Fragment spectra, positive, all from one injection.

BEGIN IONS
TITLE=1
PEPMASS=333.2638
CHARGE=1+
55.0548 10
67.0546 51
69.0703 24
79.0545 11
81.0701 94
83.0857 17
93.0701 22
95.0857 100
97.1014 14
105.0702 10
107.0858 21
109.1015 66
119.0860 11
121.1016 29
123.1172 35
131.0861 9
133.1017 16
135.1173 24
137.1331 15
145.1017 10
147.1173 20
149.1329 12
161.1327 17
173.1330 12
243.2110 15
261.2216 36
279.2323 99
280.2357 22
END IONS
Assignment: Ion C18H37O5+, likely [M+H]+ of C18H36O5; structure open. Class: Fatty Acyls. (p = 0.97). Observed at 222 s.
Structure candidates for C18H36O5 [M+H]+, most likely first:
  CCCCCC(O)C(O)CC(O)CCCCCCCCC(=O)O (in silico) (5%)
  9,10,13-trihydroxystearic acid, CCCCCC(O)CCC(O)C(O)CCCCCCCC(=O)O (4%)
  9,12,13-trihydroxyoctadecanoic acid, CCCCCC(O)C(O)CCC(O)CCCCCCCC(=O)O (in silico) (3%)
  none of these (88%)
Peak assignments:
  55.0548 C4H7+
  67.0546 C5H7+
  69.0703 C5H9+
  79.0545 C6H7+
  81.0701 C6H9+
  83.0857 C6H11+
  93.0701 C7H9+
  95.0857 C7H11+
  97.1014 C7H13+
  105.0702 C8H9+
  107.0858 C8H11+
  109.1015 C8H13+
  119.0860 C9H11+
  121.1016 C9H13+
  123.1172 C9H15+
  131.0861 C10H11+
  133.1017 C10H13+
  135.1173 C10H15+
  137.1331 C10H17+
  145.1017 C11H13+
  147.1173 C11H15+
  149.1329 C11H17+
  161.1327 C12H17+
  173.1330 C13H17+
  243.2110 C18H27+
  261.2216 C18H29O+
  279.2323 C18H31O2+

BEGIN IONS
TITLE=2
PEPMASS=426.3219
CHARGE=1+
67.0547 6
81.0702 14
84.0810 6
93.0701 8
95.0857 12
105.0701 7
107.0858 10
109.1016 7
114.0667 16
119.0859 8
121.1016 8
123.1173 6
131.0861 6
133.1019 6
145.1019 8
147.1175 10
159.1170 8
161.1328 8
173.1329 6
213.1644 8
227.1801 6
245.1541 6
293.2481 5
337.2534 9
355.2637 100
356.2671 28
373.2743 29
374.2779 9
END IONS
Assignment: Ion formula C24H44NO5+; adduct and structure open. Class: Steroids and steroid derivatives. (p = 1.00). Observed at 222 s.
Peak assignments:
  67.0547 C5H7+
  81.0702 C6H9+
  93.0701 C7H9+
  95.0857 C7H11+
  105.0701 C8H9+
  107.0858 C8H11+
  109.1016 C8H13+
  119.0859 C9H11+
  121.1016 C9H13+
  123.1173 C9H15+
  131.0861 C10H11+
  133.1019 C10H13+
  145.1019 C11H13+
  147.1175 C11H15+
  159.1170 C12H15+
  161.1328 C12H17+
  173.1329 C13H17+
  213.1644 C16H21+
  227.1801 C17H23+
  293.2481 C19H33O2+
  337.2534 C24H33O+
  355.2637 C24H35O2+
  373.2743 C24H37O3+

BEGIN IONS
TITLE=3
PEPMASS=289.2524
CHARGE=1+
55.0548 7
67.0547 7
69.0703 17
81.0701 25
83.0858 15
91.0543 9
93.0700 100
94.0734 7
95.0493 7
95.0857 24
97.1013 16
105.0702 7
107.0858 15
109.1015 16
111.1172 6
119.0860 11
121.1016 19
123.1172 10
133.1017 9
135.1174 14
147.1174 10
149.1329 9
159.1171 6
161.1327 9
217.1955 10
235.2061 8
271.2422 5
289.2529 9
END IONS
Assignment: Ion formula C20H33O+; adduct and structure open. Class: Prenol lipids. (p = 1.00). Observed at 230 s.
Peak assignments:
  55.0548 C4H7+
  67.0547 C5H7+
  69.0703 C5H9+
  81.0701 C6H9+
  83.0858 C6H11+
  91.0543 C7H7+
  93.0700 C7H9+
  95.0493 C6H7O+
  95.0857 C7H11+
  97.1013 C7H13+
  105.0702 C8H9+
  107.0858 C8H11+
  109.1015 C8H13+
  111.1172 C8H15+
  119.0860 C9H11+
  121.1016 C9H13+
  123.1172 C9H15+
  133.1017 C10H13+
  135.1174 C10H15+
  147.1174 C11H15+
  149.1329 C11H17+
  159.1171 C12H15+
  161.1327 C12H17+
  217.1955 C16H25+
  235.2061 C16H27O+
  271.2422 C20H31+
  289.2529 precursor

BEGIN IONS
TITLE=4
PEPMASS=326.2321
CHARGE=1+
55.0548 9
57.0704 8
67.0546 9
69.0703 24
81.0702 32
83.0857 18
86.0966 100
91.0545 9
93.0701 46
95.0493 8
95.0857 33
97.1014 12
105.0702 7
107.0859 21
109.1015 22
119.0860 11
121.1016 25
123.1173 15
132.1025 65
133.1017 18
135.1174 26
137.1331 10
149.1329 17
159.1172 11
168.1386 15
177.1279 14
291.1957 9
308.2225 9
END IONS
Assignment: Ion formula C18H32NO4+; adduct and structure open. Class: Carboxylic acids and derivatives. (p = 1.00). Observed at 232 s.
Peak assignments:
  55.0548 C4H7+
  57.0704 C4H9+
  67.0546 C5H7+
  69.0703 C5H9+
  81.0702 C6H9+
  83.0857 C6H11+
  86.0966 C5H12N+
  91.0545 C7H7+
  93.0701 C7H9+
  95.0493 C6H7O+
  95.0857 C7H11+
  97.1014 C7H13+
  105.0702 C8H9+
  107.0859 C8H11+
  109.1015 C8H13+
  119.0860 C9H11+
  121.1016 C9H13+
  123.1173 C9H15+
  132.1025 C6H14NO2+
  133.1017 C10H13+
  135.1174 C10H15+
  137.1331 C10H17+
  149.1329 C11H17+
  159.1172 C12H15+
  168.1386 C10H18NO+
  177.1279 C12H17O+
  291.1957 C18H27O3+
  308.2225 C18H30NO3+

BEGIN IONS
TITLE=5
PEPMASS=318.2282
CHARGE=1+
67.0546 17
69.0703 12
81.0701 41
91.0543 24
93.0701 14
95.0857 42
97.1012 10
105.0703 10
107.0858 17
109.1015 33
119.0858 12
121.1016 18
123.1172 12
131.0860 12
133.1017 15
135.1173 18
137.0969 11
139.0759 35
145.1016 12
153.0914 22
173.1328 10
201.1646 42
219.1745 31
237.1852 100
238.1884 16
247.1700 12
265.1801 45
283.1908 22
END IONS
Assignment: Ion formula C16H32NO5+; adduct and structure open. (p = 1.00). Observed at 237 s.
Peak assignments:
  67.0546 C5H7+
  69.0703 C5H9+
  81.0701 C6H9+
  91.0543 C7H7+
  93.0701 C7H9+
  95.0857 C7H11+
  97.1012 C7H13+
  105.0703 C8H9+
  107.0858 C8H11+
  109.1015 C8H13+
  119.0858 C9H11+
  121.1016 C9H13+
  123.1172 C9H15+
  131.0860 C10H11+
  133.1017 C10H13+
  135.1173 C10H15+
  137.0969 C9H13O+
  139.0759 C8H11O2+
  145.1016 C11H13+
  153.0914 C9H13O2+
  173.1328 C13H17+
  201.1646 C15H21+
  219.1745 C15H23O+
  237.1852 C15H25O2+
  247.1700 C16H23O2+
  265.1801 C16H25O3+
  283.1908 C16H27O4+

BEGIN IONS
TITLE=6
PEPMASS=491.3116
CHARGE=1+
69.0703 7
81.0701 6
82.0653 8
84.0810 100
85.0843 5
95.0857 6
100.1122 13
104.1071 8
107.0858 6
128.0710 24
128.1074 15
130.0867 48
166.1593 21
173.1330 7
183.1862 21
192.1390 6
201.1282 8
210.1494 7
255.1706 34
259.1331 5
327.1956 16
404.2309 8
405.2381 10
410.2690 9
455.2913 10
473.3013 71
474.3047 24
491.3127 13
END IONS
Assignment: Tentative composition C27H43N2O6+. (p = 0.77). Observed at 237 s.
Peak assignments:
  69.0703 C5H9+
  81.0701 C6H9+
  82.0653 C5H8N+
  84.0810 C5H10N+
  95.0857 C7H11+
  100.1122 C6H14N+
  104.1071 C5H14NO+
  107.0858 C8H11+
  128.0710 C6H10NO2+
  128.1074 C7H14NO+
  130.0867 C6H12NO2+
  166.1593 C11H20N+
  173.1330 C13H17+
  183.1862 C11H23N2+
  192.1390 C12H18NO+
  201.1282 C14H17O+
  210.1494 C12H20NO2+
  255.1706 C13H23N2O3+
  259.1331 C16H19O3+
  327.1956 C21H27O3+
  410.2690 C26H36NO3+
  455.2913 C27H39N2O4+
  473.3013 C27H41N2O5+
  491.3127 precursor

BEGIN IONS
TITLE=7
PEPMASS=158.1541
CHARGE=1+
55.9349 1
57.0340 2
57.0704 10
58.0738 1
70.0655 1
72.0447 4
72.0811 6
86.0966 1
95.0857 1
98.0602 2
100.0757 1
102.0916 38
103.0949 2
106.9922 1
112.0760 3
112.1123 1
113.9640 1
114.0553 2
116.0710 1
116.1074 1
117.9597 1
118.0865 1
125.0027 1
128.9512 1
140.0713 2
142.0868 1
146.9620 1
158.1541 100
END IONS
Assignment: Ion C9H20NO+, likely [M+H]+ of C9H19NO; structure open. (p = 0.91). Observed at 238 s.
Peak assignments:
  57.0340 C3H5O+
  57.0704 C4H9+
  72.0447 C3H6NO+
  72.0811 C4H10N+
  102.0916 C5H12NO+
  158.1541 precursor

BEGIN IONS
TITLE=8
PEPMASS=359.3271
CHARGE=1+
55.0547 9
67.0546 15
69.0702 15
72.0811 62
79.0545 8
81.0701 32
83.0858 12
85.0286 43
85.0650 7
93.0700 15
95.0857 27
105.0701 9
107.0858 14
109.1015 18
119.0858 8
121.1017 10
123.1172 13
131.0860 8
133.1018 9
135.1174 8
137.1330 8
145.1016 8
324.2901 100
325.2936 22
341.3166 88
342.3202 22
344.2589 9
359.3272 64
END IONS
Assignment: Tentative composition C20H43N2O3+. (p = 0.70). Observed at 239 s.
Structure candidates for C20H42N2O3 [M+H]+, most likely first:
  NCCCCNC(=O)CCCCCCCCC(O)CCCCCCO (in silico) (6%)
  NCCCCNC(=O)CCCCCCCC(O)CCCCCCCO (in silico) (5%)
  none of these (89%)
Peak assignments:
  55.0547 C4H7+
  67.0546 C5H7+
  69.0702 C5H9+
  72.0811 C4H10N+
  79.0545 C6H7+
  81.0701 C6H9+
  83.0858 C6H11+
  85.0286 C4H5O2+
  85.0650 C5H9O+
  93.0700 C7H9+
  95.0857 C7H11+
  105.0701 C8H9+
  107.0858 C8H11+
  109.1015 C8H13+
  119.0858 C9H11+
  121.1017 C9H13+
  123.1172 C9H15+
  131.0860 C10H11+
  133.1018 C10H13+
  135.1174 C10H15+
  137.1330 C10H17+
  145.1016 C11H13+
  324.2901 C20H38NO2+
  341.3166 C20H41N2O2+
  359.3272 precursor

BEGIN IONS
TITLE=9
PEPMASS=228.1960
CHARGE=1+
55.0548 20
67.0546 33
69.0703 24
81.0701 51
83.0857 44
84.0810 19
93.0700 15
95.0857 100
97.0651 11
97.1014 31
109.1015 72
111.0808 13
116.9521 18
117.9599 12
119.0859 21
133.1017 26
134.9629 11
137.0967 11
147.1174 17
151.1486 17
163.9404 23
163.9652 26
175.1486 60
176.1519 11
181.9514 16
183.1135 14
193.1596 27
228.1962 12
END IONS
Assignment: Ion formula C13H26NO2+; adduct and structure open. (p = 1.00). Observed at 243 s.
Peak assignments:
  55.0548 C4H7+
  67.0546 C5H7+
  69.0703 C5H9+
  81.0701 C6H9+
  83.0857 C6H11+
  84.0810 C5H10N+
  93.0700 C7H9+
  95.0857 C7H11+
  97.0651 C6H9O+
  97.1014 C7H13+
  109.1015 C8H13+
  111.0808 C7H11O+
  119.0859 C9H11+
  133.1017 C10H13+
  147.1174 C11H15+
  151.1486 C11H19+
  175.1486 C13H19+
  193.1596 C13H21O+
  228.1962 precursor

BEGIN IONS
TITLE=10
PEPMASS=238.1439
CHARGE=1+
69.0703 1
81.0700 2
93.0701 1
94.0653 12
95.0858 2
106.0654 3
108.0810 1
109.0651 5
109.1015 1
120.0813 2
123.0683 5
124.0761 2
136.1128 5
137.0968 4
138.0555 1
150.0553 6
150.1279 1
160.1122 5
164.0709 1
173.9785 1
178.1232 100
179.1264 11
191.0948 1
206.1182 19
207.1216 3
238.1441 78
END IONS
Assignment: Ion C13H20NO3+, likely [M+H]+ of C13H19NO3; structure open. (p = 0.91). Observed at 244 s.
Peak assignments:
  94.0653 C6H8N+
  109.0651 C7H9O+
  136.1128 C9H14N+
  150.0553 C8H8NO2+
  160.1122 C11H14N+
  178.1232 C11H16NO+
  206.1182 C12H16NO2+
  238.1441 precursor

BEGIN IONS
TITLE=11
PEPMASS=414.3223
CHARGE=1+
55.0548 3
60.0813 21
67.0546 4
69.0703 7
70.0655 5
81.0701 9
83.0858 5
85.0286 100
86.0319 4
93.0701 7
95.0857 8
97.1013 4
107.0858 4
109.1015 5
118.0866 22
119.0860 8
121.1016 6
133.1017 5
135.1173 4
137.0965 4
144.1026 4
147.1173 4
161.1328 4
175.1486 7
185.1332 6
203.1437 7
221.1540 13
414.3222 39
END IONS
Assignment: acylcarnitine; CAR 16:1;O; C23H43NO5; [M+H]+. Observed at 246 s.
Peak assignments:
  60.0813 C3H10N+
  67.0546 C5H7+
  69.0703 C5H9+
  70.0655 C4H8N+
  81.0701 C6H9+
  83.0858 C6H11+
  85.0286 C4H5O2+
  93.0701 C7H9+
  95.0857 C7H11+
  107.0858 C8H11+
  109.1015 C8H13+
  118.0866 C5H12NO2+
  119.0860 C9H11+
  121.1016 C9H13+
  133.1017 C10H13+
  144.1026 C7H14NO2+
  147.1173 C11H15+
  175.1486 C13H19+
  185.1332 C14H17+
  203.1437 C14H19O+
  221.1540 C14H21O2+
  414.3222 precursor

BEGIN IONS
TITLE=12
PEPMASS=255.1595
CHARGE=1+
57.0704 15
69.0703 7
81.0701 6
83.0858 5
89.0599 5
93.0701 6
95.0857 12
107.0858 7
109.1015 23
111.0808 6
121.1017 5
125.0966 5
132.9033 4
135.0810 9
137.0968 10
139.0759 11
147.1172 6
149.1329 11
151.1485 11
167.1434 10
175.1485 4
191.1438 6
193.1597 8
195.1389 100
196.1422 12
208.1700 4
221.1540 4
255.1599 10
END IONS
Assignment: Ion formula C14H23O4+; adduct and structure open. (p = 0.99). Observed at 250 s.
Peak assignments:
  57.0704 C4H9+
  69.0703 C5H9+
  81.0701 C6H9+
  83.0858 C6H11+
  93.0701 C7H9+
  95.0857 C7H11+
  107.0858 C8H11+
  109.1015 C8H13+
  111.0808 C7H11O+
  121.1017 C9H13+
  125.0966 C8H13O+
  135.0810 C9H11O+
  137.0968 C9H13O+
  139.0759 C8H11O2+
  147.1172 C11H15+
  149.1329 C11H17+
  151.1485 C11H19+
  167.1434 C11H19O+
  175.1485 C13H19+
  191.1438 C13H19O+
  193.1597 C13H21O+
  195.1389 C12H19O2+
  255.1599 precursor

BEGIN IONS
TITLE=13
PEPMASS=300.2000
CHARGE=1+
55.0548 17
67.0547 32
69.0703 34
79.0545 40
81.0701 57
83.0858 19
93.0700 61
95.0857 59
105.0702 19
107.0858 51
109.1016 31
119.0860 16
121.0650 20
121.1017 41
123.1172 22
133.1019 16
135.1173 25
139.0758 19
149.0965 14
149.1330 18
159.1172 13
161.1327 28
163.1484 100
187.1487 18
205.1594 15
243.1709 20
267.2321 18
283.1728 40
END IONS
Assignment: Ion formula C16H30NO2S+; adduct and structure open. (p = 0.93). Observed at 252 s.
Peak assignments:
  55.0548 C4H7+
  67.0547 C5H7+
  69.0703 C5H9+
  79.0545 C6H7+
  81.0701 C6H9+
  83.0858 C6H11+
  93.0700 C7H9+
  95.0857 C7H11+
  105.0702 C8H9+
  107.0858 C8H11+
  109.1016 C8H13+
  119.0860 C9H11+
  121.0650 C8H9O+
  121.1017 C9H13+
  123.1172 C9H15+
  133.1019 C10H13+
  135.1173 C10H15+
  139.0758 C8H11O2+
  149.0965 C10H13O+
  149.1330 C11H17+
  159.1172 C12H15+
  161.1327 C12H17+
  163.1484 C12H19+
  187.1487 C14H19+
  205.1594 C14H21O+
  283.1728 C16H27O2S+

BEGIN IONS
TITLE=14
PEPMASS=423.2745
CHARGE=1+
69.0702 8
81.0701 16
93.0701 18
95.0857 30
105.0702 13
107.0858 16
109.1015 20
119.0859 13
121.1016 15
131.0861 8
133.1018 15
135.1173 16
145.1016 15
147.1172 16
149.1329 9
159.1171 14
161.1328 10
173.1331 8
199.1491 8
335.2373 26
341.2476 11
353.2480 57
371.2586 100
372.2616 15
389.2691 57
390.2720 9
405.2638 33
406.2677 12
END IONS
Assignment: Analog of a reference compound (CC(CCC(=O)O)C1CCC2C3C(=O)C(O)C4CC(O)CCC4(C)C3CCC12C); mass difference +15.9949, +O. That gives C24H38O6 ([M+H]+). The scaffold is a hypothesis. Observed at 253 s.
Peak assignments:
  81.0701 C6H9+
  93.0701 C7H9+
  95.0857 C7H11+
  105.0702 C8H9+
  107.0858 C8H11+
  109.1015 C8H13+
  119.0859 C9H11+
  121.1016 C9H13+
  131.0861 C10H11+
  133.1018 C10H13+
  135.1173 C10H15+
  145.1016 C11H13+
  147.1172 C11H15+
  149.1329 C11H17+
  159.1171 C12H15+
  161.1328 C12H17+
  173.1331 C13H17+
  199.1491 C15H19+
  341.2476 C23H33O2+
  405.2638 C24H37O5+

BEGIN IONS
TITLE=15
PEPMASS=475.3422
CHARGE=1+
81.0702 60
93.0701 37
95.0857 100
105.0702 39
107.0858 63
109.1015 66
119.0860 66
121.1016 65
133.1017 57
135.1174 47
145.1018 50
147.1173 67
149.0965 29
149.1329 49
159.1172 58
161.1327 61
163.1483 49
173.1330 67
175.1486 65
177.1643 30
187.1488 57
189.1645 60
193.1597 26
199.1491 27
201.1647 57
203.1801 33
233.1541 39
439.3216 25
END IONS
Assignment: Precursor ion composition C29H47O5+; no structure assigned. Observed at 257 s.
Peak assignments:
  81.0702 C6H9+
  93.0701 C7H9+
  95.0857 C7H11+
  105.0702 C8H9+
  107.0858 C8H11+
  109.1015 C8H13+
  119.0860 C9H11+
  121.1016 C9H13+
  133.1017 C10H13+
  135.1174 C10H15+
  145.1018 C11H13+
  147.1173 C11H15+
  149.0965 C10H13O+
  149.1329 C11H17+
  159.1172 C12H15+
  161.1327 C12H17+
  163.1483 C12H19+
  173.1330 C13H17+
  175.1486 C13H19+
  177.1643 C13H21+
  187.1488 C14H19+
  189.1645 C14H21+
  193.1597 C13H21O+
  199.1491 C15H19+
  201.1647 C15H21+
  203.1801 C15H23+
  233.1541 C15H21O2+
  439.3216 C29H43O3+

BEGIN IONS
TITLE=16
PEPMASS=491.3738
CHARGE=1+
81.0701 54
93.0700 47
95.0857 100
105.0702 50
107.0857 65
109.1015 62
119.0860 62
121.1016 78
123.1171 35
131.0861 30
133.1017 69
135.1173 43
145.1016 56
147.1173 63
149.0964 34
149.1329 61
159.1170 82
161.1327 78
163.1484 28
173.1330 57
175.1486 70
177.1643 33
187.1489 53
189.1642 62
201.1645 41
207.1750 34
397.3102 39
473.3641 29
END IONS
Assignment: Level 4: C30H51O5+. Observed at 258 s.
Peak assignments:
  81.0701 C6H9+
  93.0700 C7H9+
  95.0857 C7H11+
  105.0702 C8H9+
  107.0857 C8H11+
  109.1015 C8H13+
  119.0860 C9H11+
  121.1016 C9H13+
  123.1171 C9H15+
  131.0861 C10H11+
  133.1017 C10H13+
  135.1173 C10H15+
  145.1016 C11H13+
  147.1173 C11H15+
  149.0964 C10H13O+
  149.1329 C11H17+
  159.1170 C12H15+
  161.1327 C12H17+
  163.1484 C12H19+
  173.1330 C13H17+
  175.1486 C13H19+
  177.1643 C13H21+
  187.1489 C14H19+
  189.1642 C14H21+
  201.1645 C15H21+
  207.1750 C14H23O+
  397.3102 C27H41O2+
  473.3641 C30H49O4+

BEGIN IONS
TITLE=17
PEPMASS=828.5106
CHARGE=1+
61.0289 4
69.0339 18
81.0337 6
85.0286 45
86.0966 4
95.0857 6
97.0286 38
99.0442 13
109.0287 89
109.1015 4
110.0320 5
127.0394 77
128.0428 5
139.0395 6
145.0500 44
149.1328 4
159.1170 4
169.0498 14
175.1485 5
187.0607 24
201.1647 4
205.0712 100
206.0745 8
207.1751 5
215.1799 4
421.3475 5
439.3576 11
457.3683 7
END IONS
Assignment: Ion C43H74NO14+, likely [M+NH4]+ of C43H70O14; structure open. Class: Prenol lipids. (p = 0.98). Observed at 260 s.
Peak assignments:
  69.0339 C4H5O+
  81.0337 C5H5O+
  85.0286 C4H5O2+
  95.0857 C7H11+
  97.0286 C5H5O2+
  99.0442 C5H7O2+
  109.0287 C6H5O2+
  109.1015 C8H13+
  127.0394 C6H7O3+
  139.0395 C7H7O3+
  145.0500 C6H9O4+
  149.1328 C11H17+
  169.0498 C8H9O4+
  175.1485 C13H19+
  187.0607 C8H11O5+
  201.1647 C15H21+
  205.0712 C8H13O6+
  207.1751 C14H23O+
  215.1799 C16H23+
  421.3475 C30H45O+
  439.3576 C30H47O2+
  457.3683 C30H49O3+

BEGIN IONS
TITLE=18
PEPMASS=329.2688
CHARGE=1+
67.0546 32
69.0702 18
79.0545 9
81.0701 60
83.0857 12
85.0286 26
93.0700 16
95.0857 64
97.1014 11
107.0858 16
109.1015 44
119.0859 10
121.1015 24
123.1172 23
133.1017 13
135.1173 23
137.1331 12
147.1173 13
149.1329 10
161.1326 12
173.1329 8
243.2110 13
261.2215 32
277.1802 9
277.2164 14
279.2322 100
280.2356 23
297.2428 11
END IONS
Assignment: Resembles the [M+H-H2O]+ spectrum of FA 18:1;O methyl ester (m/z 295.2632); the precursor differs by +H2O2. Ion formula C19H37O4+. The link is tentative. Observed at 261 s.
Peak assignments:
  67.0546 C5H7+
  69.0702 C5H9+
  79.0545 C6H7+
  81.0701 C6H9+
  83.0857 C6H11+
  93.0700 C7H9+
  95.0857 C7H11+
  97.1014 C7H13+
  107.0858 C8H11+
  109.1015 C8H13+
  119.0859 C9H11+
  121.1015 C9H13+
  123.1172 C9H15+
  133.1017 C10H13+
  135.1173 C10H15+
  137.1331 C10H17+
  147.1173 C11H15+
  149.1329 C11H17+
  161.1326 C12H17+
  279.2322 C18H31O2+
  297.2428 C18H33O3+

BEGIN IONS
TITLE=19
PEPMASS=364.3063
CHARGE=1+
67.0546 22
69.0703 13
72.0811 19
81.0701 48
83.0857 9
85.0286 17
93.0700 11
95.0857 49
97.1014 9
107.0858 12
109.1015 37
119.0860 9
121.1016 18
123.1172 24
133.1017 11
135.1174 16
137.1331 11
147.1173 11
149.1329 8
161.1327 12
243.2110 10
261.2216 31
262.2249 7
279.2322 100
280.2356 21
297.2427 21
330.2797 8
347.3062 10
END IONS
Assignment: Ion C19H42NO5+, likely [M+NH4]+ of C19H38O5; structure open. Class: Fatty Acyls. (p = 0.99). Observed at 261 s.
Peak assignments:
  67.0546 C5H7+
  69.0703 C5H9+
  81.0701 C6H9+
  83.0857 C6H11+
  85.0286 C4H5O2+
  93.0700 C7H9+
  95.0857 C7H11+
  97.1014 C7H13+
  107.0858 C8H11+
  109.1015 C8H13+
  119.0860 C9H11+
  121.1016 C9H13+
  123.1172 C9H15+
  133.1017 C10H13+
  135.1174 C10H15+
  137.1331 C10H17+
  147.1173 C11H15+
  149.1329 C11H17+
  161.1327 C12H17+
  261.2216 C18H29O+
  279.2322 C18H31O2+
  297.2427 C18H33O3+

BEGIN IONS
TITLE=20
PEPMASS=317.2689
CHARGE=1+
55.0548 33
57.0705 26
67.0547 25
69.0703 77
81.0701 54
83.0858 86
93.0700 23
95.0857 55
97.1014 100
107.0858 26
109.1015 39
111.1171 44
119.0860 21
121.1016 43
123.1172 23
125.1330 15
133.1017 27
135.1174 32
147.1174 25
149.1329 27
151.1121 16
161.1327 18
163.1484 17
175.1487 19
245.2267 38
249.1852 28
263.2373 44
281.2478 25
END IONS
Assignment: Ion C18H37O4+, likely [M+H]+ of C18H36O4; structure open. Class: Fatty Acyls. (p = 0.97). Observed at 268 s.
Peak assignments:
  55.0548 C4H7+
  57.0705 C4H9+
  67.0547 C5H7+
  69.0703 C5H9+
  81.0701 C6H9+
  83.0858 C6H11+
  93.0700 C7H9+
  95.0857 C7H11+
  97.1014 C7H13+
  107.0858 C8H11+
  109.1015 C8H13+
  111.1171 C8H15+
  119.0860 C9H11+
  121.1016 C9H13+
  123.1172 C9H15+
  125.1330 C9H17+
  133.1017 C10H13+
  135.1174 C10H15+
  147.1174 C11H15+
  149.1329 C11H17+
  151.1121 C10H15O+
  161.1327 C12H17+
  163.1484 C12H19+
  245.2267 C18H29+
  263.2373 C18H31O+
  281.2478 C18H33O2+

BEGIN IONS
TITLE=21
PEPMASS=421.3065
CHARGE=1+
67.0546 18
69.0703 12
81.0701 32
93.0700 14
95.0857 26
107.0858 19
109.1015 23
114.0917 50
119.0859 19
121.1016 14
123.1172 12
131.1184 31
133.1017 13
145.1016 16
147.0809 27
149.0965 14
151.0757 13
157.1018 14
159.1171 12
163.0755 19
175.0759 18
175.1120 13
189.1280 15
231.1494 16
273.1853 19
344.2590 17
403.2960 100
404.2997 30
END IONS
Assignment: Ion C24H41N2O4+, likely [M+H]+ of C24H40N2O4; structure open. (p = 0.82). Observed at 273 s.
Peak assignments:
  67.0546 C5H7+
  69.0703 C5H9+
  81.0701 C6H9+
  93.0700 C7H9+
  95.0857 C7H11+
  107.0858 C8H11+
  109.1015 C8H13+
  114.0917 C6H12NO+
  119.0859 C9H11+
  121.1016 C9H13+
  123.1172 C9H15+
  131.1184 C6H15N2O+
  133.1017 C10H13+
  145.1016 C11H13+
  147.0809 C10H11O+
  149.0965 C10H13O+
  151.0757 C9H11O2+
  157.1018 C12H13+
  159.1171 C12H15+
  163.0755 C10H11O2+
  175.0759 C11H11O2+
  175.1120 C12H15O+
  189.1280 C13H17O+
  231.1494 C14H19N2O+
  273.1853 C18H25O2+
  344.2590 C22H34NO2+
  403.2960 C24H39N2O3+

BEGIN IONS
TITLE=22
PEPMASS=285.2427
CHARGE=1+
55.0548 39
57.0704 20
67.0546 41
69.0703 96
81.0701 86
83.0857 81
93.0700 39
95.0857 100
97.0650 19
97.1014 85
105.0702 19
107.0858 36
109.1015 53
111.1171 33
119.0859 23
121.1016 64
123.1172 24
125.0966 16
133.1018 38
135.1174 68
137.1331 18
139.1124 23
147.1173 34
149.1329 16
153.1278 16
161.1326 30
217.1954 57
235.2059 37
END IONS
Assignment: Ion formula C17H33O3+; adduct and structure open. Class: Fatty Acyls. (p = 1.00). Observed at 277 s.
Peak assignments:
  55.0548 C4H7+
  57.0704 C4H9+
  67.0546 C5H7+
  69.0703 C5H9+
  81.0701 C6H9+
  83.0857 C6H11+
  93.0700 C7H9+
  95.0857 C7H11+
  97.0650 C6H9O+
  97.1014 C7H13+
  105.0702 C8H9+
  107.0858 C8H11+
  109.1015 C8H13+
  111.1171 C8H15+
  119.0859 C9H11+
  121.1016 C9H13+
  123.1172 C9H15+
  125.0966 C8H13O+
  133.1018 C10H13+
  135.1174 C10H15+
  137.1331 C10H17+
  139.1124 C9H15O+
  147.1173 C11H15+
  149.1329 C11H17+
  153.1278 C10H17O+
  217.1954 C16H25+
  235.2059 C16H27O+

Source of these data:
Sample origin: Mus musculus
Mass spectrometer: Q Exactive
Study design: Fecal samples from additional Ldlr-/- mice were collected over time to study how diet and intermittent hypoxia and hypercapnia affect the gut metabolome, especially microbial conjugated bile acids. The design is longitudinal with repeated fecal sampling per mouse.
Material: feces
Data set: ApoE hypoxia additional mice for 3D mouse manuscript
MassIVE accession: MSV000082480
